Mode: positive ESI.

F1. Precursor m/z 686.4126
strong (>30%): 180.102 [C10H14NO2+]
medium (5-30%): 128.107 [C7H14NO+] 134.097 [C9H12N+] 181.105 317.186 [C18H25N2O3+] 335.196 [C18H27N2O4+]
weak (<5%): 86.096 156.102 196.095 198.113
Best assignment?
Likely formula C18H26N2O4 ([2M+NH4]+, ion C36H56N5O8+). Likely class: Carboxylic acids and derivatives. Another ion of the same compound would help confirm this. RT = 266 s

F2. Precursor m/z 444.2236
strong (>30%): 345.170 [C20H25O5+ (loss of CH9NO4)] 373.164 [C21H25O6+ (loss of H9NO3)] 391.175 [C21H27O7+ (loss of 2 H2O + NH3)]
medium (5-30%): 85.028 [C4H5O2+] 85.065 [C5H9O+] 95.086 [C7H11+] 109.065 [C7H9O+] 275.092 287.128 317.174 [C19H25O4+ (loss of C2H9NO5)] 327.159 [C20H23O4+ (loss of CH11NO5)] 345.207 346.174 355.154 [C21H23O5+ (loss of H11NO4)] 363.180 [C20H27O6+ (loss of CH7NO3)] 392.179 403.211 425.204 [C21H31NO8+•]
What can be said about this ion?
Likely formula C21H30O9 ([M+NH4]+, ion C21H34NO9+). RT = 228 s

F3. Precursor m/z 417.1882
strong (>30%): 417.187 [C21H30NaO7+ (precursor)]
medium (5-30%): 237.073 [C10H14NaO5+ (loss of C11H16O2)] 371.183 [C20H28NaO5+ (loss of CH2O2)]
weak (<5%): 58.064 58.067 141.069 160.078 161.082 [C7H13O4+] 169.063 187.148 [C14H19+] 191.068 [C9H12NaO3+] 226.123 247.167 [C14H24NaO2+ (loss of C7H6O5)] 259.131 [C14H20NaO3+ (loss of C7H10O4)] 313.174 345.206 372.186 399.177 [C21H28NaO6+ (loss of H2O)]
What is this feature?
Likely formula C21H30O7 ([M+Na]+, ion C21H30NaO7+). RT = 246 s

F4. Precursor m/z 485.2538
strong (>30%): 111.081 [C7H11O+] 198.113 267.103 [C17H15O3+] 275.143 [C20H19O+] 293.118 [C19H17O3+ (loss of C9H20O4)] 293.154 [C20H21O2+ (loss of C8H16O5)] 295.133 [C19H19O3+ (loss of C9H18O4)] 321.148 [C21H21O3+ (loss of C7H16O4)] 333.149 337.143 [C21H21O4+ (loss of C7H16O3)] 397.165 [C23H25O6+ (loss of C5H12O)] 449.232 [C28H33O5+ (loss of 2 H2O)] 467.244 [C28H35O6+ (loss of H2O)] 485.256 [C28H37O7+ (precursor)]
medium (5-30%): 109.065 [C7H9O+] 278.095 [C18H14O3+•] 291.138 [C20H19O2+ (loss of C8H18O5)] 303.138
What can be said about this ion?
Likely formula C28H36O7 ([M+H]+, ion C28H37O7+). RT = 232 s

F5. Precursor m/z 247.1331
strong (>30%): 247.133 [C15H19O3+ (precursor)]
medium (5-30%): 95.049 [C6H7O+ (loss of C9H12O2)] 107.086 [C8H11+ (loss of C7H8O3)] 123.044 [C7H7O2+ (loss of C8H12O)] 141.055 [C7H9O3+ (loss of C8H10)] 183.117 [C14H15+ (loss of CH2O2 + H2O)] 201.127 [C14H17O+ (loss of CH2O2)] 203.107 [C13H15O2+ (loss of C2H4O)] 211.112 [C15H15O+ (loss of 2 H2O)] 229.122 [C15H17O2+ (loss of H2O)]
weak (<5%): 119.086 [C9H11+ (loss of C6H8O3)] 131.086 [C10H11+ (loss of C5H8O3)] 145.101 [C11H13+ (loss of C4H6O3)] 157.101 [C12H13+ (loss of C3H6O3)] 159.117 [C12H15+ (loss of C3H4O3)] 169.101 [C13H13+ (loss of C2H6O3)] 187.112 [C13H15O+ (loss of C2H4O2)] 187.148
Identity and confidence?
Ion formula C15H19O3+; adduct and structure open. RT = 312 s.
Ranked candidates for C15H18O3 [M+H]+: Zaluzanin C, C=C1C(=O)OC2C1CCC(=C)C1CC(O)C(=C)C12 (0.17) | other (0.83)

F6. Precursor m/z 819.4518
strong (>30%): 439.231
medium (5-30%): 403.209 [C21H32NaO6+] 440.234
weak (<5%): 245.151 404.211 437.216 438.219
Which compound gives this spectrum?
Ion formula C42H68NaO14+; adduct and structure open. RT = 283 s

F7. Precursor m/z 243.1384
strong (>30%): 173.096 [C12H13O+ (loss of C4H6O)] 243.138 [C16H19O2+ (precursor)]
medium (5-30%): 71.049 [C4H7O+ (loss of C12H12O)] 97.065 [C6H9O+ (loss of C10H10O)] 145.065 [C10H9O+ (loss of C6H10O)] 145.101 [C11H13+ (loss of C5H6O2)] 155.085 [C12H11+ (loss of C4H8O2)] 159.080 [C11H11O+ (loss of C5H8O)] 169.101 [C13H13+ (loss of C3H6O2)] 183.117 [C14H15+ (loss of C2H4O2)] 187.075 [C12H11O2+ (loss of C4H8)] 187.112 [C13H15O+ (loss of C3H4O)] 197.133 [C15H17+ (loss of CH2O2)] 201.091 [C13H13O2+ (loss of C3H6)] 201.128 [C14H17O+ (loss of C2H2O)] 215.070 215.143 [C15H19O+ (loss of CO)] 225.128 [C16H17O+ (loss of H2O)]
Which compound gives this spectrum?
Ion formula C16H19O2+; adduct and structure open. RT = 259 s

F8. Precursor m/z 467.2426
strong (>30%): 99.080 [C6H11O+] 109.101 [C8H13+] 137.096 [C9H13O+] 155.107 [C9H15O2+] 253.122 [C17H17O2+] 267.138 [C18H19O2+] 277.122 [C19H17O2+ (loss of C9H18O4)] 295.133 [C19H19O3+ (loss of C9H16O3)] 313.143 [C19H21O4+ (loss of C9H14O2)] 431.221 [C28H31O4+ (loss of 2 H2O)] 449.231 [C28H33O5+ (loss of H2O)] 467.240 [C28H35O6+ (precursor)]
medium (5-30%): 81.070 [C6H9+] 241.122 [C16H17O2+] 249.128 [C18H17O+] 265.122 [C18H17O2+] 283.132 [C18H19O3+ (loss of C10H16O3)] 293.116
What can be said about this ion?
Best ion formula, uncertain: C28H35O6+. RT = 308 s

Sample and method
Source: Alternaria
Instrument: Q Exactive
Run details: time: 3 weeks; extract: ethyl acetate; method: C18 reverse phase, positive ESI, Q Exactive; material: fungal culture extract
Title: Chemical and Genetic Fungal Diversity
